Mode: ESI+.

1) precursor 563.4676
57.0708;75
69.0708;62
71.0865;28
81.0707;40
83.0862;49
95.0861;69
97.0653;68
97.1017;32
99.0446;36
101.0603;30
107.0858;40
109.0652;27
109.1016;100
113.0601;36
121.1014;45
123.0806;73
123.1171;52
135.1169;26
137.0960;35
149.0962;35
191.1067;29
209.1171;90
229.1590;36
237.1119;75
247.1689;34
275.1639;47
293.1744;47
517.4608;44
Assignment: Best ion formula, uncertain: C35H63O5+. Another ion of the same compound would help confirm this. Estimated probability 0.78. Retention 864 s.

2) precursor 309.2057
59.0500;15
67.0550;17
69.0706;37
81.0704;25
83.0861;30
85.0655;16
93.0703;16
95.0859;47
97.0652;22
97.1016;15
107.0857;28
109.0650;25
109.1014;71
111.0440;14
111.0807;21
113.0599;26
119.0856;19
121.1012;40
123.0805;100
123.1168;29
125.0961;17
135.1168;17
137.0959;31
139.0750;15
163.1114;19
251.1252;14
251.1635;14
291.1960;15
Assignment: Fragment formulas: 109.1014 C8H13+, 95.0859 C7H11+, 83.0861 C6H11+, 69.0706 C5H9+. Ion formula C18H29O4+; adduct and structure open. Estimated probability 0.98. Retention 803 s.

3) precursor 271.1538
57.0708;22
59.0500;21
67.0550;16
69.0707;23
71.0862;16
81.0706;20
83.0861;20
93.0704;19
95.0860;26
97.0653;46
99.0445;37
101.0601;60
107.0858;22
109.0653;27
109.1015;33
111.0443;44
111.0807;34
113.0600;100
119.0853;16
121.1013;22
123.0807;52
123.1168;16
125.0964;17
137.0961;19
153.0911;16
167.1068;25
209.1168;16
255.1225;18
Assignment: Peaks explained: 113.0600 C6H9O2+, 101.0601 C5H9O2+, 97.0653 C6H9O+. Ion C14H23O5+, likely [M+H]+ of C14H22O5; structure open. Estimated probability 0.97. Retention 781 s.

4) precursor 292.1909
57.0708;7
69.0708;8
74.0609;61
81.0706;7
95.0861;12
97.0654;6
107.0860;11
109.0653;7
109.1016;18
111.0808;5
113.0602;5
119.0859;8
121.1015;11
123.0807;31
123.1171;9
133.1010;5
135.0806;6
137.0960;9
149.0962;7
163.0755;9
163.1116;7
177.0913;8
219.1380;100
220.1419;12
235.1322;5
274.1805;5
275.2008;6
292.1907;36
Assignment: Assigned ions: 219.1380 C14H19O2+, 74.0609 C3H8NO+. Ion formula C17H26NO3+; adduct and structure open. Estimated probability 0.98. Retention 873 s.

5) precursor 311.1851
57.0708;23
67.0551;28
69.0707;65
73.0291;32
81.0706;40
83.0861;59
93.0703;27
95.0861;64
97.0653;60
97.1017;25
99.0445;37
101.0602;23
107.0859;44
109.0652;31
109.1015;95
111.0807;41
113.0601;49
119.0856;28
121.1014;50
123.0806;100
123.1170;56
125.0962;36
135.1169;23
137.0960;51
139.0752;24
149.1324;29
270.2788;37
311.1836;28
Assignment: Ion formula C17H27O5+; adduct and structure open. Another ion of the same compound would help confirm this. Estimated probability 0.91. Retention 821 s.

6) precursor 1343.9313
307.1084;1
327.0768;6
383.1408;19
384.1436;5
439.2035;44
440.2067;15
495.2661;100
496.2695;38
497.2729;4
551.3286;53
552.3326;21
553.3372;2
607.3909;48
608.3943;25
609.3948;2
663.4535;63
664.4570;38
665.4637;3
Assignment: Not annotated. Retention 859 s.

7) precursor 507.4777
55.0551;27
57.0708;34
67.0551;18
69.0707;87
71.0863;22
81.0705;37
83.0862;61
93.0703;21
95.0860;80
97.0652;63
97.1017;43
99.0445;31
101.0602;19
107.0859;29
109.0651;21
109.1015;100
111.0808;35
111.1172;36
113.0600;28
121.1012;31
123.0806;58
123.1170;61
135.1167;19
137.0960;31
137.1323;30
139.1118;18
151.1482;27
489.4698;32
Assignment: Assigned ions: 109.1015 C8H13+, 97.0652 C6H9O+, 95.0860 C7H11+, 69.0707 C5H9+. Formula only (level 4): C33H62O3, [M+H]+. Retention 840 s.

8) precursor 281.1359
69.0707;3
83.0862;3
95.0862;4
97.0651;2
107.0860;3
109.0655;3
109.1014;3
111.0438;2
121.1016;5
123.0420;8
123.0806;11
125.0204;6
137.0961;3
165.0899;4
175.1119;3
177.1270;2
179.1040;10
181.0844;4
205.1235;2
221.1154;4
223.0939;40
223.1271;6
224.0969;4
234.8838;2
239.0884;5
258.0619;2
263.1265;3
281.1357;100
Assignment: Peaks explained: 223.0939 C10H16NaO4+, 179.1040 C9H16NaO2+, 123.0420 C5H8NaO2+. Ion C13H22NaO5+, likely [M+Na]+ of C13H22O5; structure open. Estimated probability 0.94. Retention 884 s.

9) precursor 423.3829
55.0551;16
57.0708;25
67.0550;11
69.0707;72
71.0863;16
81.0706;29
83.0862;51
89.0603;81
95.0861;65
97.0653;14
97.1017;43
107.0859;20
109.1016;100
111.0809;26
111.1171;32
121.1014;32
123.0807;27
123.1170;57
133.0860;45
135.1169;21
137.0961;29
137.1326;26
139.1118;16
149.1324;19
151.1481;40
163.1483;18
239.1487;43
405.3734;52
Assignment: Peaks explained: 405.3734 C27H49O2+, 109.1016 C8H13+, 97.1017 C7H13+, 95.0861 C7H11+, 83.0862 C6H11+, 69.0707 C5H9+. Ion C27H51O3+, likely [M+H]+ of C27H50O3; structure open. Estimated probability 0.90. Retention 803 s.

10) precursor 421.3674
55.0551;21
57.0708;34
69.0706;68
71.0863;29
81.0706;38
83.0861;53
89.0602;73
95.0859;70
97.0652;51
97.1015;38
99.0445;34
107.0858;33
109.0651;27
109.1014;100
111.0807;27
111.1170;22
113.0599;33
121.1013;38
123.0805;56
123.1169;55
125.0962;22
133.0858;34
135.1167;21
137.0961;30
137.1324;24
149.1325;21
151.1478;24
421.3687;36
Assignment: Fragment formulas: 109.1014 C8H13+, 95.0859 C7H11+, 83.0861 C6H11+, 69.0706 C5H9+. Ion C27H49O3+, likely [M+H]+ of C27H48O3; structure open. Estimated probability 0.75. Retention 805 s.

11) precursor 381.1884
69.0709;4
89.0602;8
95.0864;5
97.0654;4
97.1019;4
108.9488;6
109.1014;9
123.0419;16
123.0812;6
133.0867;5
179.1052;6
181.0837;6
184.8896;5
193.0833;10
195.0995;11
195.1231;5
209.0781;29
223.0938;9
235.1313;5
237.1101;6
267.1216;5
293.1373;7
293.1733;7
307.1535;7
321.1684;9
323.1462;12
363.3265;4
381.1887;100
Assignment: Fragments: 209.0781 C9H14NaO4+, 123.0419 C5H8NaO2+. Ion C18H30NaO7+, likely [M+Na]+ of C18H30O7; structure open. Estimated probability 0.91. Retention 878 s.

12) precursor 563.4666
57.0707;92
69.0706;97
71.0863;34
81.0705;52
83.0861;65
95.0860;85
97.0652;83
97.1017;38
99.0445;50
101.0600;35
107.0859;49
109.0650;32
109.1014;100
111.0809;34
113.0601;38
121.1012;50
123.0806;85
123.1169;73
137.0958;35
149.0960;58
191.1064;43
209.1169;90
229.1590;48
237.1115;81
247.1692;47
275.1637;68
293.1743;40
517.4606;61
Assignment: Best ion formula, uncertain: C35H63O5+. Another ion of the same compound would help confirm this. Estimated probability 0.87. Retention 813 s.

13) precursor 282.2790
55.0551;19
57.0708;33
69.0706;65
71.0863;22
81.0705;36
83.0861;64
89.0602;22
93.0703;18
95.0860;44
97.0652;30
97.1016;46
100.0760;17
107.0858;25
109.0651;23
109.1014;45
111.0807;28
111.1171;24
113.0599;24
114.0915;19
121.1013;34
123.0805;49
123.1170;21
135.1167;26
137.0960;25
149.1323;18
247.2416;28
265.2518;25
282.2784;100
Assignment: Main product ions: 97.1016 C7H13+, 83.0861 C6H11+, 69.0706 C5H9+. Ion formula C18H36NO+; adduct and structure open. Likely class: Fatty Acyls. Possibly formed in the source. Estimated probability 0.96. Retention 782 s.

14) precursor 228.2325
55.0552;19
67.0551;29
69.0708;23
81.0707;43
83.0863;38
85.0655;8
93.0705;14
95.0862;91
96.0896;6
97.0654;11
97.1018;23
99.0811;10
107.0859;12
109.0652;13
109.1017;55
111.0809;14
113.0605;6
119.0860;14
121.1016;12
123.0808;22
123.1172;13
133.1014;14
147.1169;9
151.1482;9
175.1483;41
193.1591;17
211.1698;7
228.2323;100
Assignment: Fragments: 109.1017 C8H13+, 97.1018 C7H13+, 95.0862 C7H11+, 83.0863 C6H11+, 81.0707 C6H9+, 67.0551 C5H7+. Ion formula C14H30NO+; adduct and structure open. Estimated probability 0.97. Retention 812 s.

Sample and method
Source given for the study: environmental samples
This injection: method: laboratory 12; material: algae extract; extract: PPL solid-phase extraction
Data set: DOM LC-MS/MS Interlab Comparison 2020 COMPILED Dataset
